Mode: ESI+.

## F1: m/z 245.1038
1) 245.104	100 precursor
2) 230.080	22 C11H10N4O2+•
3) 230.008	3
4) 229.072	2 C11H9N4O2+ (CH4 lost)
5) 220.037	1
6) 173.082	1 C9H9N4+ (C3H4O2 lost)
7) 173.059	33 C9H7N3O+•
8) 172.074	1
9) 156.012	3
10) 108.045	2 C6H6NO+
Interpretation: Level 4: C12H13N4O2+. Retention 398 s.

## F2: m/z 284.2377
1) 284.238	100 precursor
2) 197.133	6 C15H17+ (C5H13N lost)
3) 171.117	6 C13H15+
4) 157.102	9 C12H13+
5) 143.086	25 C11H11+
6) 141.070	3 C11H9+
7) 131.086	3 C10H11+
8) 129.070	6 C10H9+
9) 123.117	3 C9H15+
10) 117.070	26 C9H9+
11) 109.101	5 C8H13+
12) 95.085	3 C7H11+
13) 67.055	3 C5H7+
14) 58.066	4 C3H8N+
Interpretation: The ion is C20H30N+. Retention 482 s.

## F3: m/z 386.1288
1) 386.129	100 precursor
2) 320.150	5 C18H18N5O+ (H2O2S lost)
3) 293.070	4 C12H13N4O3S+ (C6H7N lost)
4) 231.125	30 C12H15N4O+
5) 230.117	28 C12H14N4O+•
6) 229.131	4
7) 229.109	53 C12H13N4O+
8) 224.061	2
9) 197.059	2
10) 156.012	4 C6H6NO2S+
11) 153.078	2 C6H9N4O+
12) 151.826	2
13) 108.045	2 C6H6NO+
14) 74.097	4 C4H12N+
Interpretation: Ion C18H20N5O3S+, likely [M+H]+ of C18H19N5O3S; structure open. Retention 509 s.
Chance of each structure for C18H19N5O3S [M+H]+: Nc1ccc(S(=O)(=O)Nc2nc3ccccc3nc2N2CCOCC2)cc1 (0.11); something else (0.89)

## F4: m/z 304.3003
1) 304.300	100 precursor
2) 227.184	2
3) 212.237	20 C14H30N+ (C7H8 lost)
4) 95.037	1
5) 91.054	41 C7H7+
6) 74.097	2
7) 58.066	16 C3H8N+
Interpretation: The ion is C21H38N+. Retention 576 s.

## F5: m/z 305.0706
1) 305.071	100 precursor
2) 290.684	3
3) 286.010	4
4) 257.104	47 C13H13N4O2+ (OS lost)
5) 225.079	8
6) 200.082	25 C11H10N3O+
7) 172.087	4 C10H10N3+
8) 167.027	8 C7H7N2OS+
9) 161.071	4 C9H9N2O+
10) 124.022	7 C6H6NS+
11) 106.065	7 C7H8N+
12) 75.019	4
Interpretation: The ion is C13H13N4O3S+. This ion alone may not settle the call. Retention 453 s.

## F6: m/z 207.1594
1) 151.097	9 C6H15O4+ (C4H8 lost)
2) 145.122	3
3) 133.086	15 C6H13O3+ (C4H10O lost)
4) 115.964	6
5) 101.096	11 C6H13O+
6) 89.060	100 C4H9O2+
7) 83.086	6 C6H11+
8) 57.070	22 C4H9+
9) 55.055	15 C4H7+
Interpretation: The ion is C10H23O4+. Retention 329 s.

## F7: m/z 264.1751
1) 264.175	100 precursor
2) 240.996	14
3) 233.133	79 C18H17+ (CH5N lost)
4) 222.985	8
5) 218.110	8 C17H14+•
6) 205.101	9 C16H13+ (piece *C=C1c2ccccc2CCc2ccccc21)
7) 198.985	8
8) 191.086	19 C15H11+ (C4H11N lost)
9) 155.085	13 C12H11+
10) 129.070	5 C10H9+
11) 117.070	42 C9H9+
12) 105.070	45 C8H9+
13) 91.054	57 C7H7+ benzyl/tropylium
14) 70.066	10 C4H8N+
Interpretation: Level 2: Nortriptyline | C19H21N | [M+H]+ | C(C=C1c2ccccc2CCc2ccccc21)CNC Regioisomers cannot be ruled out by MS2. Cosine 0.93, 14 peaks. Retention 407 s.

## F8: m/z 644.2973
1) 314.139	29 C18H20NO4+
2) 286.108	30 C16H16NO4+
3) 268.097	100 C16H14NO3+
Interpretation: The ion is C36H42N3O8+. This ion alone may not settle the call. Retention 603 s.

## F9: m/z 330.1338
1) 330.134	17 precursor
2) 302.103	62 C16H16NO5+ (C2H4 lost)
3) 298.108	12 C17H16NO4+ (CH4O lost)
4) 284.092	100 C16H14NO4+ (C2H6O lost)
5) 266.082	3
6) 198.092	4
Interpretation: Ion C18H20NO5+, likely [M+H]+ of C18H19NO5; structure open. Retention 249 s.

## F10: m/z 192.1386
1) 192.138	92 precursor
2) 128.019	13
3) 119.049	100 C8H7O+ (C4H11N lost)
4) 100.076	6 C5H10NO+ (C7H8 lost)
Interpretation: The ion is C12H18NO+. Retention 485 s.

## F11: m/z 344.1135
1) 344.114	6 precursor
2) 316.082	100 C16H14NO6+ (C2H4 lost)
3) 298.070	4
4) 288.087	44 C15H14NO5+ (C3H4O lost)
5) 270.076	100 C15H12NO4+ (C3H6O2 lost)
6) 74.097	3
Interpretation: Best ion formula, uncertain: C18H18NO6+. Retention 421 s.

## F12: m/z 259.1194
1) 259.119	100 precursor
2) 248.158	2
3) 244.095	12 C12H12N4O2+•
4) 243.088	11 C12H11N4O2+ (CH4 lost)
5) 242.094	2
6) 229.071	3
7) 187.074	3 C10H9N3O+•
8) 186.066	5 C10H8N3O+ (C3H7NO lost)
9) 174.103	2 C10H12N3+ (C3H3NO2 lost)
10) 161.071	2 C9H9N2O+ (C4H6N2O lost)
11) 145.076	2 C9H9N2+
12) 72.045	2 C3H6NO+
Interpretation: The ion is C13H15N4O2+. Retention 452 s.

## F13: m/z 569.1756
1) 446.091	5 C22H16N5O4S+
2) 413.111	6 C20H21N4O2S2+
3) 407.210	5
4) 398.129	67 C19H20N5O3S+
5) 291.091	100
6) 279.092	30
7) 243.127	6
8) 227.129	9
9) 211.088	7
10) 204.044	25
11) 195.092	11
12) 156.011	10 C6H6NO2S+
13) 124.087	16 C6H10N3+
14) 106.065	12 C7H8N+
Interpretation: Ion C25H29N8O4S2+, likely [M+H]+ of C25H28N8O4S2; structure open. Retention 420 s.
Chance of each structure for C25H28N8O4S2 [M+H]+: Cc1cc(C)nc(NS(=O)(=O)c2ccc(NCNc3ccc(S(=O)(=O)Nc4nc(C)cc(C)n4)cc3)cc2)n1 (in silico) (0.19); Cc1cc(NS(=O)(=O)c2ccc(NCNc3ccc(S(=O)(=O)Nc4cc(C)nc(C)n4)cc3)cc2)nc(C)n1 (in silico) (0.03); something else (0.78)

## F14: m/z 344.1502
1) 344.150	100 precursor
2) 312.123	55 C18H18NO4+ (CH4O lost)
3) 298.143	3
4) 298.108	77 C17H16NO4+ (C2H6O lost)
5) 266.081	43 C16H12NO3+ (C3H10O2 lost)
6) 240.102	15 C15H14NO2+
7) 198.092	20 C13H12NO+
8) 74.097	8 C4H12N+
Interpretation: Ion C19H22NO5+, likely [M+H]+ of C19H21NO5; structure open. Retention 284 s.

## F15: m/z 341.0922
1) 341.092	4 precursor
2) 323.081	13 C13H15N4O4S+ (H2O lost)
3) 305.071	100 C13H13N4O3S+ (2 H2O lost)
4) 259.119	90 C13H15N4O2+ (H2O3S lost)
5) 257.104	15 C13H13N4O2+ (H4O3S lost)
6) 244.095	16 C12H12N4O2+•
7) 243.088	12 C12H11N4O2+ (CH6O3S lost)
8) 229.072	4
9) 200.082	6 C11H10N3O+
10) 187.074	6
11) 174.104	3
12) 168.077	19 C7H10N3O2+
13) 161.071	3
14) 156.012	10 C6H6NO2S+
Interpretation: Ion C13H17N4O5S+, likely [M+H]+ of C13H16N4O5S; structure open. Retention 352 s.

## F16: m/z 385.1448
1) 385.145	83 precursor
2) 319.165	5
3) 262.064	17 C12H12N3O2S+
4) 214.098	66 C12H12N3O+
5) 204.044	44
6) 200.118	91 C12H14N3+
7) 199.112	6 C14H15O+
8) 198.103	100
9) 174.102	4
10) 124.087	14 C6H10N3+
11) 122.071	4
Interpretation: Ion C18H21N6O2S+, likely [M+H]+ of C18H20N6O2S; structure open. Retention 449 s.
Chance of each structure for C18H20N6O2S [M+H]+: Cc1cc(C)nc(Nc2ccc(S(=O)(=O)Nc3nc(C)cc(C)n3)cc2)n1 (in silico) (0.23); something else (0.77)

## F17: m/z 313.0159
1) 313.016	62 precursor
2) 247.039	4
3) 184.007	100 C7H6NO3S+
4) 148.051	26 C7H6N3O+
5) 138.055	8 C7H8NO2+
6) 136.040	24 C7H6NO2+
7) 130.017	12 C4H5ClN3+
8) 120.044	22 C7H6NO+
9) 108.044	6 C6H6NO+
10) 93.034	12 C6H5O+
11) 65.039	10 C5H5+
Interpretation: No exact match. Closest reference: Sulfachloropyridazine, Nc1ccc(S(=O)(=O)Nc2ccc(Cl)nn2)cc1 ([M+H]+ 285.0208), shifted by +27.9949 (+CO). Formula C11H9ClN4O3S, [M+H]+. The formula is firmer than the structure. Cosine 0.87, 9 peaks. Retention 311 s.

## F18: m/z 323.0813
1) 305.071	100 C13H13N4O3S+ (H2O lost)
2) 259.119	97 C13H15N4O2+ (O2S lost)
3) 257.104	19 C13H13N4O2+ (H2O2S lost)
4) 244.097	23 C12H12N4O2+•
5) 243.088	23 C12H11N4O2+ (CH4O2S lost)
6) 229.072	7 C11H9N4O2+ (C2H6O2S lost)
7) 225.078	5 C12H9N4O+ (CH6O3S lost)
8) 200.082	9 C11H10N3O+
9) 174.102	5 C10H12N3+
10) 168.077	10 C7H10N3O2+
11) 167.027	5 C7H7N2OS+
12) 156.011	6 C6H6NO2S+
13) 108.045	6 C6H6NO+
14) 106.065	5 C7H8N+
Interpretation: Ion C13H15N4O4S+, likely [M+H]+ of C13H14N4O4S; structure open. Retention 451 s.

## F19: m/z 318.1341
1) 290.102	61 C15H16NO5+ (C2H4 lost)
2) 272.092	100 C15H14NO4+ (C2H6O lost)
3) 258.077	59 C14H12NO4+ (C3H8O lost)
4) 240.066	39 C14H10NO3+ (C3H10O2 lost)
5) 74.097	4 C4H12N+
Interpretation: Ion C17H20NO5+, likely [M+H]+ of C17H19NO5; structure open. Retention 530 s.

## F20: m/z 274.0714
1) 274.071	100 precursor
2) 256.061	45 C14H10NO4+ (H2O lost)
3) 209.951	2
4) 191.940	1
5) 190.988	2
Interpretation: The ion is C14H12NO5+. Retention 519 s.

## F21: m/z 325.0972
1) 325.097	100 precursor
2) 261.136	3 C13H17N4O2+ (O2S lost)
3) 259.119	16 C13H15N4O2+ (H2O2S lost)
4) 218.024	11 C6H8N3O4S+
5) 170.027	60 C7H8NO2S+
6) 156.077	63 C6H10N3O2+
7) 148.089	3
8) 122.060	53 C7H8NO+
9) 110.060	3 C6H8NO+
10) 107.073	6 C7H9N+•
11) 106.065	34 C7H8N+
12) 82.065	7 C5H8N+
13) 81.033	3 C5H5O+
14) 79.054	4 C6H7+
Interpretation: Ion C13H17N4O4S+, likely [M+H]+ of C13H16N4O4S; structure open. Retention 473 s.
Chance of each structure for C13H16N4O4S [M+H]+: CNc1ccc(S(=O)(=O)Nc2cc(OC)nc(OC)n2)cc1 (in silico) (0.15); something else (0.85)

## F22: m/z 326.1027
1) 326.103	100 precursor
2) 298.071	13 C16H12NO5+ (C2H4 lost)
3) 282.077	39 C16H12NO4+ (C2H4O lost)
4) 277.947	1
5) 270.075	1
6) 268.060	4 C15H10NO4+ (C3H6O lost)
7) 254.081	2
8) 254.045	4 C14H8NO4+ (C4H8O lost)
9) 210.055	9 C13H8NO2+
10) 182.060	3 C12H8NO+
Interpretation: The ion is C18H16NO5+. Retention 232 s.

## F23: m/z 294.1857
1) 294.186	34 precursor
2) 233.157	4
3) 233.133	100 C18H17+ (C2H7NO lost)
4) 229.937	5
5) 218.109	7
6) 205.102	7 C16H13+ (C4H11NO lost)
7) 191.086	19 C15H11+
8) 179.085	3
9) 155.086	11 C12H11+
10) 117.070	39 C9H9+
11) 105.070	40 C8H9+
12) 91.054	55 C7H7+
Interpretation: The ion is C20H24NO+. Retention 426 s.

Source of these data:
Acquired on: Q Exactive
Run type: pooled QC
Method: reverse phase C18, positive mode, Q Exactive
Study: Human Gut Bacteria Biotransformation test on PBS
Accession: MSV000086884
